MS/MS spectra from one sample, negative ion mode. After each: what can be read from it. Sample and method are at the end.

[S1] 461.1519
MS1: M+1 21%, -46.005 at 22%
{101.0237, 519} "C4H5O3-"; {113.0231, 390}; {119.0347, 216} "C4H7O4-"; {125.0244, 242} "C6H5O3-"; {143.0332, 198}; {179.0575, 410}
{235.0809, 352} "C9H15O7-"; {415.1454, 999} "C15H27O13-"
Which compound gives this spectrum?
Ion formula C16H29O15-; adduct and structure open. Likely class: Glycerolipids. Observed at 0.6 min. Collision energy 30.

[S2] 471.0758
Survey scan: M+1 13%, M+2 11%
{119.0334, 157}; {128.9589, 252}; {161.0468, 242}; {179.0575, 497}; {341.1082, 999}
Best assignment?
No annotation. Observed at 0.6 min. Collision energy 30.

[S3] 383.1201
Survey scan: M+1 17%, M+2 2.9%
{127.0399, 23}; {191.0559, 999} "C7H11O6-"; {191.1489, 21}
Best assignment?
Ion formula C14H23O12-; adduct and structure open. Observed at 0.6 min. Collision energy 30.

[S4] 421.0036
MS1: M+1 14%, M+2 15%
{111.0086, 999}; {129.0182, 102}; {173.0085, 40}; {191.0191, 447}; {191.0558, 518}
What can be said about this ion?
No annotation. Observed at 0.6 min. Collision energy 30.

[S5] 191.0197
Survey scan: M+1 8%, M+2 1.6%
{108.0217, 70}; {109.0285, 29}; {111.0083, 999} "C5H3O3-"; {111.0460, 31}; {127.0399, 43}; {129.0198, 30}
What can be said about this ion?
Ion formula C6H7O7-; adduct and structure open. Observed at 0.8 min. Collision energy 30.

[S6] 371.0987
{135.0442, 673} "C8H7O2-"; {173.0456, 243} "C7H9O5-"; {179.0343, 159} "C9H7O4-"; {191.0564, 999} "C7H11O6-"
What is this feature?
C16H19O10-; most likely C16H20O10 as [M-H]-. No structure assigned. Likely class: Organooxygen compounds. Observed at 0.8 min. Collision energy 30.
Possible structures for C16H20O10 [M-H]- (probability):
- O=C(CC(O)c1ccc(O)c(O)c1)OC1CC(O)(C(=O)O)CC(O)C1O, p=0.25
- O=C(O)C(Cc1ccc(O)c(O)c1)OC1CC(O)(C(=O)O)CC(O)C1O, p=0.03
- not listed, p=0.72

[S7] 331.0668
{124.0133, 173}; {125.0242, 542} "C6H5O3-"; {149.9956, 377}; {168.0067, 999} "C7H4O5-•"
What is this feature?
C13H15O10-; most likely C13H16O10 as [M-H]-. No structure assigned. Observed at 1.1 min. Collision energy 30.

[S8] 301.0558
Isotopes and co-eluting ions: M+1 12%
{124.0160, 337} "C6H4O3-•"; {125.0248, 934} "C6H5O3-"; {149.9956, 562}; {168.0057, 999} "C7H4O5-•"
Which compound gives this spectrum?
C12H13O9-; most likely C12H14O9 as [M-H]-. No structure assigned. Observed at 1.3 min. Collision energy 30.

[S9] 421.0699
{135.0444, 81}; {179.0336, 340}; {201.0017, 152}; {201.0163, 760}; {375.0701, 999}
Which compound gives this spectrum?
No annotation. Observed at 1.3 min. Collision energy 30.

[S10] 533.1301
{135.0449, 252} "C8H7O2-"; {149.0596, 609} "C9H9O2-"; {179.0344, 805} "C9H7O4-"; {191.0563, 999} "C7H11O6-"; {270.9631, 239}
Identity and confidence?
C25H25O13-; most likely C25H26O13 as [M-H]-. No structure assigned. Likely class: Organooxygen compounds. Observed at 1.5 min. Collision energy 30.

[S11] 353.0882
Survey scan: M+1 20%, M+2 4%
{111.0444, 27}; {127.0394, 30}; {134.0368, 80}; {135.0447, 793} "C8H7O2-"; {155.0340, 21}; {161.0237, 41} "C9H5O3-"
{173.0451, 35}; {179.0347, 355} "C9H7O4-"; {191.0559, 999} "C7H11O6-"; {191.1521, 21}
Which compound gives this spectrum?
Ion formula C16H17O9-; adduct and structure open. Likely class: Organooxygen compounds. Possibly formed in the source. Observed at 1.5 min. Collision energy 30.

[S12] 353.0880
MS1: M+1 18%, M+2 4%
{111.0446, 83} "C6H7O2-"; {134.0368, 85}; {135.0447, 999} "C8H7O2-"; {137.0232, 56} "C7H5O3-"; {155.0317, 25}; {161.0233, 32}
{173.0455, 588} "C7H9O5-"; {179.0346, 415} "C9H7O4-"; {191.0558, 619} "C7H11O6-"
Identity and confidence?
Ion formula C16H17O9-; adduct and structure open. Likely class: Organooxygen compounds. Observed at 2.2 min. Collision energy 30.

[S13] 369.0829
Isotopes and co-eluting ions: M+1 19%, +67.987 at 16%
{101.0241, 32}; {109.0294, 54} "C6H5O2-"; {129.0193, 77} "C5H5O4-"; {135.0446, 25}; {207.0509, 999} "C7H11O7-"; {207.1419, 29}
What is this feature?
C16H17O10-; most likely C16H18O10 as [M-H]-. No structure assigned. Observed at 2.4 min. Collision energy 30.
Possible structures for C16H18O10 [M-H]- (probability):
- O=C(C=Cc1ccc(O)c(O)c1)OC1CC(O)(C(=O)O)C(O)C(O)C1O, p=0.13
- O=C(C=Cc1ccc(O)c(O)c1)OC1C(O)C(O)CC(O)(C(=O)O)C1O (in silico), p=0.06
- not listed, p=0.81

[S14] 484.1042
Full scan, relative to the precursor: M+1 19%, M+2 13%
{128.0354, 194} "C5H6NO3-"; {143.0444, 96}; {167.0172, 999} "C8H7O2S-"; {211.0093, 146} "C5H7O9-"; {272.0904, 80}
Best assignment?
C19H22N3O10S-; most likely C19H23N3O10S as [M-H]-. No structure assigned. Likely class: Carboxylic acids and derivatives. Observed at 2.8 min. Collision energy 30.
Possible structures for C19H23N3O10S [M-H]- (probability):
- NC(CCC(=O)NC(CSC(=Cc1ccc(O)c(O)c1)C(=O)O)C(=O)NCC(=O)O)C(=O)O, p=0.30
- NC(CCC(=O)NC(CSc1c(C=CC(=O)O)ccc(O)c1O)C(=O)NCC(=O)O)C(=O)O, p=0.29
- not listed, p=0.41

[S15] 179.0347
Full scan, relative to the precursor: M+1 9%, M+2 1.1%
{106.0421, 38}; {107.0496, 122} "C7H7O-"; {108.0210, 42}; {109.0297, 32} "C6H5O2-"; {117.0340, 81} "C8H5O-"; {133.0291, 28} "C8H5O2-"
{134.0369, 931} "C8H6O2-•"; {135.0448, 999} "C8H7O2-"; {135.1145, 42}
Best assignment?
Caffeic acid, C9H8O4, [M-H]-, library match (level 2). SMILES c1c(C=CC(=O)O)ccc(O)c1O. (Phenylpropanoids and polyketides / Cinnamic acids and derivatives). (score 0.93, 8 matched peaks). Observed at 3.0 min. Collision energy 30.

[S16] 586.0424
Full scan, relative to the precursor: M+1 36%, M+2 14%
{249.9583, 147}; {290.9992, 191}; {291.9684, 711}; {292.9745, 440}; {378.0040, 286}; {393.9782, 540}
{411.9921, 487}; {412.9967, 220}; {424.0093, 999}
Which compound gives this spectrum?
No confident match or formula. Observed at 3.1 min. Collision energy 30.

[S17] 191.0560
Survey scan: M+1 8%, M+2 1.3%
{108.0211, 690} "C6H4O2-•"; {109.0300, 999} "C6H5O2-"; {111.0429, 359}; {127.0376, 438}; {149.8686, 173}; {191.0554, 542} "C7H11O6- precursor"
What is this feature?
Ion formula C7H11O6-; adduct and structure open. Possibly formed in the source. Observed at 3.1 min. Collision energy 30.

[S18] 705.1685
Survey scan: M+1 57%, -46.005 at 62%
{133.0243, 58}; {173.0448, 454} "C7H9O5-"; {177.0173, 221}; {191.0573, 438}; {215.0566, 338} "C9H11O6-"; {307.0814, 107} "C15H15O7-"
{351.0726, 999} "C16H15O9-"; {353.0922, 149} "C9H21O14-"
What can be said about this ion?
Ion formula C32H33O18-; adduct and structure open. Likely class: Organooxygen compounds. Observed at 3.2 min. Collision energy 30.

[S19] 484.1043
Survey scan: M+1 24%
{128.0343, 255} "C5H6NO3-"; {143.0458, 471} "C5H7N2O3-"; {167.0163, 345} "C8H7O2S-"; {210.0896, 277} "C11H14O4-•"; {211.0078, 999}
Annotation?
C19H22N3O10S-; most likely C19H23N3O10S as [M-H]-. No structure assigned. Likely class: Carboxylic acids and derivatives. Observed at 3.3 min. Collision energy 30.
Possible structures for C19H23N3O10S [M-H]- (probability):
- NC(CCC(=O)NC(CSC(=Cc1ccc(O)c(O)c1)C(=O)O)C(=O)NCC(=O)O)C(=O)O, p=0.30
- NC(CCC(=O)NC(CSc1c(C=CC(=O)O)ccc(O)c1O)C(=O)NCC(=O)O)C(=O)O, p=0.25
- not listed, p=0.45

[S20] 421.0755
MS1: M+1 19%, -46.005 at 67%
{135.0451, 214} "C8H7O2-"; {155.0360, 44}; {157.0261, 82} "C8H6NaO2-"; {161.0230, 235}; {173.0446, 70} "C7H9O5-"; {179.0347, 536} "C9H7O4-"
{191.0564, 352} "C7H11O6-"; {201.0166, 648} "C9H6NaO4-"; {375.0691, 999} "C16H16NaO9-"
Which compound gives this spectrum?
Ion formula C17H18NaO11-; adduct and structure open. Another ion of the same compound would help confirm this. Observed at 3.4 min. Collision energy 30.

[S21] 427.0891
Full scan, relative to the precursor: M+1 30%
{135.0454, 406} "C8H7O2-"; {161.0237, 999} "C9H5O3-"; {177.0558, 209} "C10H9O3-"; {179.0342, 299} "C9H7O4-"; {203.0325, 236}
What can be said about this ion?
C18H19O12-; most likely C18H20O12 as [M-H]-. No structure assigned. Likely class: Cinnamic acids and derivatives. Observed at 3.4 min. Collision energy 30.
Possible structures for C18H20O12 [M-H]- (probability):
- O=C(O)CC(=O)OCC1OC(OC(=O)C=Cc2ccc(O)c(O)c2)C(O)C(O)C1O (in silico), p=0.15
- not listed, p=0.85

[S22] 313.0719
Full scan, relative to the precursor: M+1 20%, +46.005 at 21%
{109.0282, 258}; {129.0344, 210} "C9H5O-"; {146.0369, 514} "C9H6O2-•"; {147.0444, 999} "C9H7O2-"; {159.0457, 175} "C10H7O2-"
Annotation?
C17H13O6-; most likely C17H14O6 as [M-H]-. No structure assigned. Observed at 3.5 min. Collision energy 30.
Possible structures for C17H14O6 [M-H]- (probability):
- salvianolic acid F, O=C(O)C=Cc1ccc(O)c(O)c1C=Cc1ccc(O)c(O)c1, p=0.19
- O=C(O)C1=Cc2ccc(O)c(O)c2CC1c1ccc(O)c(O)c1, p=0.08
- O=C1OC(c2ccc(O)c(O)c2)CC1=Cc1ccc(O)c(O)c1, p=0.07
- not listed, p=0.66

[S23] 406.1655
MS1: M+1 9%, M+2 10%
{128.0349, 819} "C5H6NO3-"; {133.0695, 251} "C6H13OS-"; {143.0464, 999} "C5H7N2O3-"; {210.0897, 353} "C11H14O4-•"
Annotation?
C16H28N3O7S-; most likely C16H29N3O7S as [M-H]-. No structure assigned. Likely class: Carboxylic acids and derivatives. Observed at 3.5 min. Collision energy 30.
Possible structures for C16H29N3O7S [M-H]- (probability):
- CCCC(CCO)SCC(NC(=O)CCC(N)C(=O)O)C(=O)NCC(=O)O, p=0.13
- not listed, p=0.87

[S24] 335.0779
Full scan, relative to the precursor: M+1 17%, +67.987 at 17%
{111.0452, 141} "C6H7O2-"; {134.0362, 190} "C8H6O2-•"; {135.0446, 999} "C8H7O2-"; {137.0241, 79} "C7H5O3-"; {161.0243, 334} "C9H5O3-"; {179.0365, 284}
Best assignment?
Ion formula C16H15O8-; adduct and structure open. Likely class: Cinnamic acids and derivatives. Observed at 3.6 min. Collision energy 30.

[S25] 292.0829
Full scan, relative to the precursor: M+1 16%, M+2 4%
{103.0548, 363} "C8H7-"; {111.0317, 366} "C5H5NO2-•"; {118.0654, 145} "C8H8N-"; {127.0028, 63} "C5H3O4-"; {144.0814, 88} "C10H10N-"; {147.0453, 999} "C9H7O2-"
{156.0770, 45}; {159.0819, 99} "C11H11O-"; {164.0724, 475} "C9H10NO2-"; {184.0766, 674} "C12H10NO-"; {186.0910, 135}; {202.0878, 196} "C12H12NO2-"
What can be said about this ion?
C14H14NO6-; most likely C14H15NO6 as [M-H]-. No structure assigned. Likely class: Carboxylic acids and derivatives. Observed at 3.6 min. Collision energy 30.
Possible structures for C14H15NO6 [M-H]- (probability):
- O=C(CCC(=O)C(=O)O)NC(Cc1ccccc1)C(=O)O (in silico), p=0.19
- O=C(O)CCC(=O)C(=O)NC(Cc1ccccc1)C(=O)O (in silico), p=0.04
- not listed, p=0.77

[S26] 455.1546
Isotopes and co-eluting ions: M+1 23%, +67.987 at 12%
{163.0350, 121}; {163.1127, 102} "C11H15O-"; {207.1023, 399} "C12H15O3-"; {229.0833, 565} "C12H14NaO3-"; {247.0957, 467} "C12H16NaO4-"; {264.1913, 74}
{269.0822, 96} "C16H13O4-"; {387.1650, 999} "C18H27O9-"; {409.1512, 132}
Identity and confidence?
Ion formula C19H28NaO11-; adduct and structure open. Another ion of the same compound would help confirm this. Observed at 3.6 min. Collision energy 30.

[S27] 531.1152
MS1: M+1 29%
{109.0293, 45} "C6H5O2-"; {135.0440, 71} "C8H7O2-"; {147.0453, 50} "C9H7O2-"; {157.0289, 26}; {159.0451, 32}; {173.0453, 35}
{179.0347, 263} "C9H7O4-"; {185.0235, 51}; {189.0400, 136} "C7H9O6-"; {191.0558, 313} "C7H11O6-"; {207.0509, 999} "C7H11O7-"; {229.0138, 330}
{267.0670, 55} "C16H11O4-"; {269.0827, 75} "C16H13O4-"; {277.0507, 86} "C17H9O4-"; {295.0609, 292} "C17H11O5-"; {339.0509, 739} "C18H11O7-"; {369.0847, 126}
Best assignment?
C25H23O13-; most likely C25H24O13 as [M-H]-. No structure assigned. Observed at 3.7 min. Collision energy 30.
Possible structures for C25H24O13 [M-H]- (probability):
- O=C(O)CC1OCC(O)C(O)C1OC(=O)C1=Cc2cc(O)c(O)cc2C(c2ccc(O)c(O)c2)C1C(=O)O, p=0.33
- not listed, p=0.67

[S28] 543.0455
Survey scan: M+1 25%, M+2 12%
{300.0274, 190} "C15H8O7-•"; {301.0356, 999} "C15H9O7-"; {380.9932, 473}; {463.0880, 285} "C21H19O12-"; {543.0468, 289} "C21H19O15S- precursor"
Best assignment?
C21H19O15S-; most likely C21H20O15S as [M-H]-. No structure assigned. Likely class: Flavonoids. Observed at 3.7 min. Collision energy 30.

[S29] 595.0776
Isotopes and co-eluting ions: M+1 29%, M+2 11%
{161.0241, 240} "C9H5O3-"; {240.9803, 189} "C9H5O6S-"; {258.9921, 284} "C9H7O7S-"; {397.0277, 117}; {415.0342, 157} "C16H15O11S-"; {433.0426, 127}
{549.0703, 312} "C24H21O13S-"; {577.0661, 586} "C25H21O14S-"; {595.0779, 999} "C25H23O15S- precursor"
Which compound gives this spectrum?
Ion formula C25H23O15S-; adduct and structure open. Likely class: Organooxygen compounds. Observed at 3.7 min. Collision energy 30.

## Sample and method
Organism: Ipomoea batatas
Instrument: Shimadzu LCMS-9030
Material: leaves
Strain: Jane
Method: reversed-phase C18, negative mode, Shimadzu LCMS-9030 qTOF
Extract: 80% methanol
Sample metadata: sample source: leaves Biological Replication; chromatography: Reversed phase; Shim pack Velox C18 (100 x 2.1 mm, 2.7 um)
Dataset: Metabolomic profiles of sweet potato (Ipomoea batatas) cultivars: Insights into biochemical differences
